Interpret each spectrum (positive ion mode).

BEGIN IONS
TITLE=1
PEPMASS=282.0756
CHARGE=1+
282.0758 999 C16H12NO4+ (precursor)
238.0864 604 C15H12NO2+ (loss of CO2)
210.0550 114 C13H8NO2+ (loss of C3H4O2)
239.0898 34
210.0910 33 C14H12NO+ (loss of C2O3)
END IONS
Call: Likely formula C16H11NO4 ([M+H]+, ion C16H12NO4+). Eluted at 70 s.

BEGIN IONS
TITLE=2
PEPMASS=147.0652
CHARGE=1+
147.0654 999 C6H11O4+ (precursor)
69.0338 974 C4H5O+ (loss of C2H6O3)
124.0151 889
85.0286 501 C4H5O2+ (loss of C2H6O2)
103.0389 479 C4H7O3+ (loss of C2H4O)
88.9526 391
97.0078 350
83.0493 330 C5H7O+ (loss of CH2O2 + H2O)
111.0442 251 C6H7O2+ (loss of 2 H2O)
123.9646 231
71.0496 229 C4H7O+ (loss of C2H4O3)
122.0192 154
84.9597 152
120.0236 132
81.0335 108 C5H5O+ (loss of CH6O3)
73.0287 108 C3H5O2+ (loss of C3H6O2)
130.0079 105
55.0547 104 C4H7+ (loss of C2H4O4)
END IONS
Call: Ion formula C6H11O4+; adduct and structure open. Eluted at 79 s.

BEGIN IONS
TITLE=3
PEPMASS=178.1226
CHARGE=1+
178.1227 999 C11H16NO+ (precursor)
119.0492 415 C8H7O+ (loss of C3H9N)
58.0656 191 C3H8N+
73.0288 187
155.9745 145
91.0542 122 C7H7+ (loss of C4H9NO)
88.0217 89
172.9524 79
128.9510 25
147.0439 23
146.9611 21
137.9647 19
55.9350 17
93.0699 17 C7H9+ (loss of C4H7NO)
118.0861 17
154.9418 16
121.0382 15
92.0574 14
END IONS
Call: Ion formula C11H16NO+; adduct and structure open. Eluted at 92 s.
Possible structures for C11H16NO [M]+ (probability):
trimethyl(phenacyl)azanium, C[N+](C)(C)CC(=O)c1ccccc1: 0.40
(2-formylphenyl)methyl-trimethylazanium, C[N+](C)(C)Cc1ccccc1C=O: 0.14
(3-formylphenyl)methyl-trimethylazanium, C[N+](C)(C)Cc1cccc(C=O)c1: 0.10
(4-formylphenyl)methyl-trimethylazanium, C[N+](C)(C)Cc1ccc(C=O)cc1: 0.03
something else: 0.33

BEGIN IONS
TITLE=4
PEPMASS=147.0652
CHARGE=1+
69.0338 999 C4H5O+ (loss of C2H6O3)
124.0150 947
147.0653 922 C6H11O4+ (precursor)
103.0391 406 C4H7O3+ (loss of C2H4O)
83.0493 362 C5H7O+ (loss of CH2O2 + H2O)
85.0284 332 C4H5O2+ (loss of C2H6O2)
88.9526 295
97.0077 283
123.9646 250
111.0441 173 C6H7O2+ (loss of 2 H2O)
71.0494 167 C4H7O+ (loss of C2H4O3)
122.0194 164
61.0287 156 C2H5O2+ (loss of C4H6O2)
142.0255 151
84.9599 149
57.0340 114 C3H5O+ (loss of C3H6O3)
130.0079 98
81.0335 95 C5H5O+ (loss of CH6O3)
END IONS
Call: Ion formula C6H11O4+; adduct and structure open. Eluted at 100 s.
Possible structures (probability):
Isosorbide, OC1COC2C(O)COC12 as [M+H]+: 0.21
1,5-anhydro-glucitol, OCC1OCC(O)C(O)C1O as [M+H-H2O]+: 0.08
Arabino-2-deoxyhexose, OCC1OC(O)CC(O)C1O as [M+H-H2O]+: 0.07
2-[(1R)-1,2-dihydroxyethyl]oxolane-3,4-diol, OCC(O)C1OCC(O)C1O as [M+H-H2O]+: 0.05
5-[(1R)-1,2-dihydroxyethyl]oxolane-2,4-diol, OCC(O)C1OC(O)CC1O as [M+H-H2O]+: 0.03
something else: 0.56

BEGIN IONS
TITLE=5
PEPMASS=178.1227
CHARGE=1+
178.1226 999 C11H16NO+ (precursor)
119.0492 497 C8H7O+ (loss of C3H9N)
58.0657 237 C3H8N+
73.0288 217
155.9751 161
88.0215 126
172.9523 116
91.0543 85 C7H7+ (loss of C4H9NO)
131.9741 73
147.0439 38
90.9472 24
128.9508 22
129.9529 20
118.0859 19
135.9456 18
69.0359 18
51.9691 16
END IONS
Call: Ion formula C11H16NO+; adduct and structure open. Eluted at 104 s.
Possible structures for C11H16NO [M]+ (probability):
trimethyl(phenacyl)azanium, C[N+](C)(C)CC(=O)c1ccccc1: 0.40
(2-formylphenyl)methyl-trimethylazanium, C[N+](C)(C)Cc1ccccc1C=O: 0.14
(3-formylphenyl)methyl-trimethylazanium, C[N+](C)(C)Cc1cccc(C=O)c1: 0.10
(4-formylphenyl)methyl-trimethylazanium, C[N+](C)(C)Cc1ccc(C=O)cc1: 0.03
something else: 0.33

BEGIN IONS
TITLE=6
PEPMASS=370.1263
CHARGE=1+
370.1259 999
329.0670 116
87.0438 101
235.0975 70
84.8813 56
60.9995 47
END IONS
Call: No annotation. Eluted at 110 s.

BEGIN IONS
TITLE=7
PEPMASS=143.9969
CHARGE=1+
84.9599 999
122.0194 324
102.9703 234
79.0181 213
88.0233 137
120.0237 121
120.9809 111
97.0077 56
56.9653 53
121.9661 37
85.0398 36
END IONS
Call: No annotation. Eluted at 119 s.

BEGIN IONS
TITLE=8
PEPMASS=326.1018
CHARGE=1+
326.1024 999 C18H16NO5+ (precursor)
282.0757 475 C16H12NO4+ (loss of C2H4O)
298.0707 157 C16H12NO5+ (loss of C2H4)
210.0556 102 C13H8NO2+
254.0450 40 C14H8NO4+ (loss of C4H8O)
283.0791 34
87.0441 25 C4H7O2+
306.0595 17
53.9930 17
72.8872 15
END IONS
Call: Ion formula C18H16NO5+; adduct and structure open. Eluted at 120 s.

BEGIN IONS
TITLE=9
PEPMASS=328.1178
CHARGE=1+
296.0914 999 C17H14NO4+ (loss of CH4O)
89.0597 307
133.0860 174
328.1170 163 C18H18NO5+ (precursor)
283.1742 72
297.0938 48
55.9047 37
162.2043 35
261.0441 34
134.8979 33
73.0288 30
END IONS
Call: Likely formula C18H17NO5 ([M+H]+, ion C18H18NO5+). Eluted at 124 s.

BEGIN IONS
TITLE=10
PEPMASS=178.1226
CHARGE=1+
178.1226 999 C11H16NO+ (precursor)
119.0492 445 C8H7O+ (loss of C3H9N)
73.0287 297
58.0656 192 C3H8N+
91.0542 142 C7H7+ (loss of C4H9NO)
155.9749 110
88.0216 101
172.9519 45
113.9635 28
146.9617 27
141.9586 27
128.9504 24
135.8779 21
59.0493 19 C3H7O+
END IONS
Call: Ion formula C11H16NO+; adduct and structure open. Eluted at 127 s.
Possible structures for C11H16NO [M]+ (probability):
trimethyl(phenacyl)azanium, C[N+](C)(C)CC(=O)c1ccccc1: 0.40
(2-formylphenyl)methyl-trimethylazanium, C[N+](C)(C)Cc1ccccc1C=O: 0.14
(3-formylphenyl)methyl-trimethylazanium, C[N+](C)(C)Cc1cccc(C=O)c1: 0.10
(4-formylphenyl)methyl-trimethylazanium, C[N+](C)(C)Cc1ccc(C=O)cc1: 0.03
something else: 0.33

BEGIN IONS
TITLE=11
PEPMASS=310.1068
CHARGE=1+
310.1069 999 C18H16NO4+ (precursor)
282.0758 350 C16H12NO4+ (loss of C2H4)
238.0863 316 C15H12NO2+ (loss of C3H4O2)
210.0549 41 C13H8NO2+
283.0800 15
239.0894 14
210.0915 14
END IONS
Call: Ion formula probably C18H16NO4+. Eluted at 132 s.

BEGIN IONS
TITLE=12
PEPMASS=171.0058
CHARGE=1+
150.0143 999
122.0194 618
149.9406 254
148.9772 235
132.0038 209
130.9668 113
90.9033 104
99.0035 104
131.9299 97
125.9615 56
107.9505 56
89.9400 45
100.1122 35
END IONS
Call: No annotation. Eluted at 137 s.

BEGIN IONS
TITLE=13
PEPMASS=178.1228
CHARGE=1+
178.1227 999 C11H16NO+ (precursor)
119.0494 479 C8H7O+ (loss of C3H9N)
73.0287 268
58.0655 194 C3H8N+
91.0544 158 C7H7+ (loss of C4H9NO)
88.0217 122
155.9753 98
172.9539 31
89.0598 29
128.9509 27
146.8208 23
102.9484 19
63.9334 19
101.9453 18
END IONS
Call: Ion formula C11H16NO+; adduct and structure open. Eluted at 137 s.
Possible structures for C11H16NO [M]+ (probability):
trimethyl(phenacyl)azanium, C[N+](C)(C)CC(=O)c1ccccc1: 0.40
(2-formylphenyl)methyl-trimethylazanium, C[N+](C)(C)Cc1ccccc1C=O: 0.14
(3-formylphenyl)methyl-trimethylazanium, C[N+](C)(C)Cc1cccc(C=O)c1: 0.10
(4-formylphenyl)methyl-trimethylazanium, C[N+](C)(C)Cc1ccc(C=O)cc1: 0.03
something else: 0.33

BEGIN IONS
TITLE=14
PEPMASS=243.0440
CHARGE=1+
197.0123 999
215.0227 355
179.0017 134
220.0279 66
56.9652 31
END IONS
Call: Not annotated. Eluted at 138 s.

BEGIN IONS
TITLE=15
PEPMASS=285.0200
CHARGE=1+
156.0114 999 C6H6NO2S+
108.0445 338 C6H6NO+
238.0865 244
92.0494 149 C6H6N+
285.0199 136 C10H10ClN4O2S+ (precursor)
239.0905 99
89.0600 82
197.0113 77
68.0499 38
239.1484 35
END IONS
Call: [M+H]+ of C10H9ClN4O2S. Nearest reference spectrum Sulfachloropyridazine, Nc1ccc(S(=O)(=O)Nc2ccc(Cl)nn2)cc1; the fit is partial, so an isomer is as likely. Eluted at 138 s.

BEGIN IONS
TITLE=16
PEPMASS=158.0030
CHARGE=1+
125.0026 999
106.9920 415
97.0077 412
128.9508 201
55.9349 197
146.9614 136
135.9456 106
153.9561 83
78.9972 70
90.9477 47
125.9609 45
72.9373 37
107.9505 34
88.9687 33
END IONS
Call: Unassigned. Eluted at 139 s.

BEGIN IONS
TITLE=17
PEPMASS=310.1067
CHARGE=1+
310.1068 999 C18H16NO4+ (precursor)
282.0757 354 C16H12NO4+ (loss of C2H4)
238.0863 289 C15H12NO2+ (loss of C3H4O2)
58.0657 179 C3H8N+
292.1695 30
205.1014 29 C16H13+
193.1024 24
217.1030 16
210.0543 16 C13H8NO2+
89.0600 15
84.0808 14
77.0722 14
END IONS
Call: Ion formula probably C18H16NO4+. Eluted at 143 s.

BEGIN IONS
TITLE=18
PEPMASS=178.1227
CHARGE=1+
178.1227 999 C11H16NO+ (precursor)
119.0493 510 C8H7O+ (loss of C3H9N)
73.0288 247
58.0655 181 C3H8N+
155.9749 106
88.0216 97
91.0543 90 C7H7+ (loss of C4H9NO)
172.9525 49
59.0496 27 C3H7O+
173.8116 22
75.9053 19
68.9426 18
END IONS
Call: Ion formula C11H16NO+; adduct and structure open. Eluted at 148 s.
Possible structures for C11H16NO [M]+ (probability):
trimethyl(phenacyl)azanium, C[N+](C)(C)CC(=O)c1ccccc1: 0.40
(2-formylphenyl)methyl-trimethylazanium, C[N+](C)(C)Cc1ccccc1C=O: 0.14
(3-formylphenyl)methyl-trimethylazanium, C[N+](C)(C)Cc1cccc(C=O)c1: 0.10
(4-formylphenyl)methyl-trimethylazanium, C[N+](C)(C)Cc1ccc(C=O)cc1: 0.03
something else: 0.33

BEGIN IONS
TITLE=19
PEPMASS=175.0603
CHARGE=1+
69.0339 999 C4H5O+
83.0494 973 C5H7O+ (loss of C2H4O4)
151.9379 881
125.0028 860
87.0441 647 C4H7O2+ (loss of C3H4O3)
85.0285 568 C4H5O2+ (loss of C3H6O3)
147.0654 499 C6H11O4+ (loss of CO)
111.0441 495 C6H7O2+ (loss of CH2O2 + H2O)
129.0547 364 C6H9O3+ (loss of CH2O2)
106.9921 324
74.9311 302
55.0547 251 C4H7+
97.0074 243
158.0034 238
61.0288 229 C2H5O2+
99.0444 159 C5H7O2+ (loss of C2H4O3)
71.0494 152 C4H7O+
92.9499 151
END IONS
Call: Ion formula C7H11O5+; adduct and structure open. Eluted at 155 s.
Possible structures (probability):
O=COC1COC2C(O)COC12 as [M+H]+: 0.29
O=COC(CO)C1OCC(O)C1O as [M+H-H2O]+: 0.06
[2-(3,4-dihydroxyoxolan-2-yl)-2-hydroxyethyl] formate, O=COCC(O)C1OCC(O)C1O as [M+H-H2O]+: 0.03
something else: 0.62

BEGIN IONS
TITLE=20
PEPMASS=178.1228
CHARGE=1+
178.1227 999 C11H16NO+ (precursor)
119.0493 498 C8H7O+ (loss of C3H9N)
73.0287 218
58.0657 214 C3H8N+
88.0216 155
91.0544 109 C7H7+ (loss of C4H9NO)
155.9753 77
172.9529 35
147.0445 27
146.9610 27
56.9651 20
71.0113 18
75.0513 16
END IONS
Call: Ion formula C11H16NO+; adduct and structure open. Eluted at 162 s.
Possible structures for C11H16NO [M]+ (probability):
trimethyl(phenacyl)azanium, C[N+](C)(C)CC(=O)c1ccccc1: 0.40
(2-formylphenyl)methyl-trimethylazanium, C[N+](C)(C)Cc1ccccc1C=O: 0.14
(3-formylphenyl)methyl-trimethylazanium, C[N+](C)(C)Cc1cccc(C=O)c1: 0.10
(4-formylphenyl)methyl-trimethylazanium, C[N+](C)(C)Cc1ccc(C=O)cc1: 0.03
something else: 0.33

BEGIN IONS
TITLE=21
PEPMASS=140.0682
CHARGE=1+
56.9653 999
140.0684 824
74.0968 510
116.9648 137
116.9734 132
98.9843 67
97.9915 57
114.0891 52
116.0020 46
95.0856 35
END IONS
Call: Unassigned. Eluted at 164 s.

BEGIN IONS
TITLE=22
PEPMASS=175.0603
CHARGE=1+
69.0339 999 C4H5O+
83.0495 760 C5H7O+ (loss of C2H4O4)
125.0030 517
147.0655 488 C6H11O4+ (loss of CO)
151.9379 467
87.0444 454 C4H7O2+ (loss of C3H4O3)
85.0286 334 C4H5O2+ (loss of C3H6O3)
129.0549 320 C6H9O3+ (loss of CH2O2)
111.0444 289 C6H7O2+ (loss of CH2O2 + H2O)
106.9919 237
81.0338 233 C5H5O+ (loss of C2H6O4)
55.0548 221 C4H7+
57.0341 206 C3H5O+
99.0442 204 C5H7O2+ (loss of C2H4O3)
61.0291 198 C2H5O2+
84.9600 123
71.0495 112 C4H7O+
118.0864 110
END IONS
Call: Ion formula C7H11O5+; adduct and structure open. Eluted at 165 s.
Possible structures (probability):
O=COC1COC2C(O)COC12 as [M+H]+: 0.29
O=COC(CO)C1OCC(O)C1O as [M+H-H2O]+: 0.06
[2-(3,4-dihydroxyoxolan-2-yl)-2-hydroxyethyl] formate, O=COCC(O)C1OCC(O)C1O as [M+H-H2O]+: 0.03
something else: 0.62

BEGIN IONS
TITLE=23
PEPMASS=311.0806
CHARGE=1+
311.0805 999 C12H15N4O4S+ (precursor)
156.0770 760 C6H10N3O2+
156.0115 566 C6H6NO2S+
108.0445 276 C6H6NO+
245.1032 170 C12H13N4O2+ (loss of H2O2S)
92.0496 133 C6H6N+
218.0235 99 C6H8N3O4S+ (loss of C6H7N)
73.0288 67
89.0596 59
282.0754 31
238.0861 30
133.0861 25
154.0616 24 C6H8N3O2+
END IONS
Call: Sulfadimethoxine, C12H14N4O4S, [M+H]+, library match (level 2). SMILES COc1cc(NS(=O)(=O)c2ccc(N)cc2)nc(OC)n1. Eluted at 167 s.

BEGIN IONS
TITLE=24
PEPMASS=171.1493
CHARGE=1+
171.1494 999 C9H19N2O+ (precursor)
89.0711 823 C3H9N2O+ (loss of C6H10)
148.9771 631
88.9527 578
100.1122 548 C6H14N+ (loss of C3H5NO)
72.0447 451 C3H6NO+ (loss of C6H13N)
130.9666 347
142.1467 322
106.9633 164
83.0857 154 C6H11+ (loss of C3H8N2O)
148.0189 137
113.1073 132 C6H13N2+ (loss of C3H6O)
125.9610 131
97.0076 96
55.0548 84 C4H7+
107.9507 78
130.0081 76
130.0612 68
END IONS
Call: Likely formula C9H18N2O ([M+H]+, ion C9H19N2O+). Eluted at 170 s.
Possible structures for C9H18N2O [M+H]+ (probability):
3-Cyclohexyl-1,1-dimethylurea, CN(C)C(=O)NC1CCCCC1: 0.33
1-Cyclohexyl-3-ethylurea, CCNC(=O)NC1CCCCC1: 0.04
something else: 0.63

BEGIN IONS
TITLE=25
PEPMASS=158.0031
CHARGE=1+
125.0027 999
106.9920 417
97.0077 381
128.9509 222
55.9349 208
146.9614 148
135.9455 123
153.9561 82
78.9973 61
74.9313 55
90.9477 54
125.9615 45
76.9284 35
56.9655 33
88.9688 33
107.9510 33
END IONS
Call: Not annotated. Eluted at 171 s.

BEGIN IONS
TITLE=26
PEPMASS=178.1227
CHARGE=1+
178.1226 999 C11H16NO+ (precursor)
119.0493 466 C8H7O+ (loss of C3H9N)
73.0287 235
58.0657 170 C3H8N+
91.0543 149 C7H7+ (loss of C4H9NO)
88.0216 147
155.9747 85
89.0597 32
172.9525 29
147.0458 22
128.9507 20
END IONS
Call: Ion formula C11H16NO+; adduct and structure open. Eluted at 173 s.
Possible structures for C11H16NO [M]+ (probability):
trimethyl(phenacyl)azanium, C[N+](C)(C)CC(=O)c1ccccc1: 0.40
(2-formylphenyl)methyl-trimethylazanium, C[N+](C)(C)Cc1ccccc1C=O: 0.14
(3-formylphenyl)methyl-trimethylazanium, C[N+](C)(C)Cc1cccc(C=O)c1: 0.10
(4-formylphenyl)methyl-trimethylazanium, C[N+](C)(C)Cc1ccc(C=O)cc1: 0.03
something else: 0.33

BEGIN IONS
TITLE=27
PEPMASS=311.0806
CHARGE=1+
311.0803 999 C12H15N4O4S+ (precursor)
156.0773 681 C6H10N3O2+
156.0115 514 C6H6NO2S+
108.0444 212 C6H6NO+
245.1040 163 C12H13N4O2+ (loss of H2O2S)
92.0496 162 C6H6N+
238.0874 135
133.0863 79
89.0598 70
73.0288 58
282.0771 49
218.0233 44 C6H8N3O4S+ (loss of C6H7N)
121.0292 36
END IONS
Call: Sulfadimethoxine, C12H14N4O4S, [M+H]+, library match (level 2). SMILES COc1cc(NS(=O)(=O)c2ccc(N)cc2)nc(OC)n1 Ambiguous: Sulfadoxine (COc1ncnc(NS(=O)(=O)c2ccc(N)cc2)c1OC) fits too. Eluted at 177 s.

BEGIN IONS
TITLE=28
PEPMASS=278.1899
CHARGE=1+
278.1902 999 C20H24N+ (precursor)
233.1327 437 C18H17+ (loss of C2H7N)
91.0543 383 C7H7+ benzyl/tropylium
105.0700 314 C8H9+
117.0700 293 C9H9+
191.0857 151 C15H11+ (loss of C5H13N)
84.0810 95 C5H10N+
155.0857 89 C12H11+
218.1093 74 C17H14+•
205.1014 66 C16H13+ (loss of C4H11N)
58.0656 37 C3H8N+ dimethyliminium
179.0858 36 C14H11+ (loss of C6H13N)
178.0779 32
129.0699 30 C10H9+
234.1363 23
204.0939 21
193.1012 15 C15H13+ (loss of C5H11N)
END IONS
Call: Amitriptyline, C20H23N, [M+H]+, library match (level 2). SMILES CN(C)CCC=C1c2ccccc2CCc2ccccc21. Compound class: Benzenoids > Dibenzocycloheptenes. Eluted at 183 s.

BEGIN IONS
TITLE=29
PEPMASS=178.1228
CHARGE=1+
178.1226 999 C11H16NO+ (precursor)
119.0493 483 C8H7O+ (loss of C3H9N)
73.0287 232
58.0656 160 C3H8N+
91.0545 135 C7H7+ (loss of C4H9NO)
155.9746 110
88.0216 99
118.0861 34
105.0698 26 C8H9+ (loss of C3H7NO)
89.0599 26
75.9344 21
130.9500 19
105.0314 18
174.8398 18
END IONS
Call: Ion formula C11H16NO+; adduct and structure open. Eluted at 188 s.
Possible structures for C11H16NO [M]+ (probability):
trimethyl(phenacyl)azanium, C[N+](C)(C)CC(=O)c1ccccc1: 0.40
(2-formylphenyl)methyl-trimethylazanium, C[N+](C)(C)Cc1ccccc1C=O: 0.14
(3-formylphenyl)methyl-trimethylazanium, C[N+](C)(C)Cc1cccc(C=O)c1: 0.10
(4-formylphenyl)methyl-trimethylazanium, C[N+](C)(C)Cc1ccc(C=O)cc1: 0.03
something else: 0.33

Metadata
Acquired on: Q Exactive
Preparation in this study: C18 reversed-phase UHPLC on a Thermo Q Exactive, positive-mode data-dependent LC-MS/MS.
Run type: standard
Material: standard mix
Method: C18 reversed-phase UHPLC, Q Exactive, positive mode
Study: EMP 500 Metabolomics
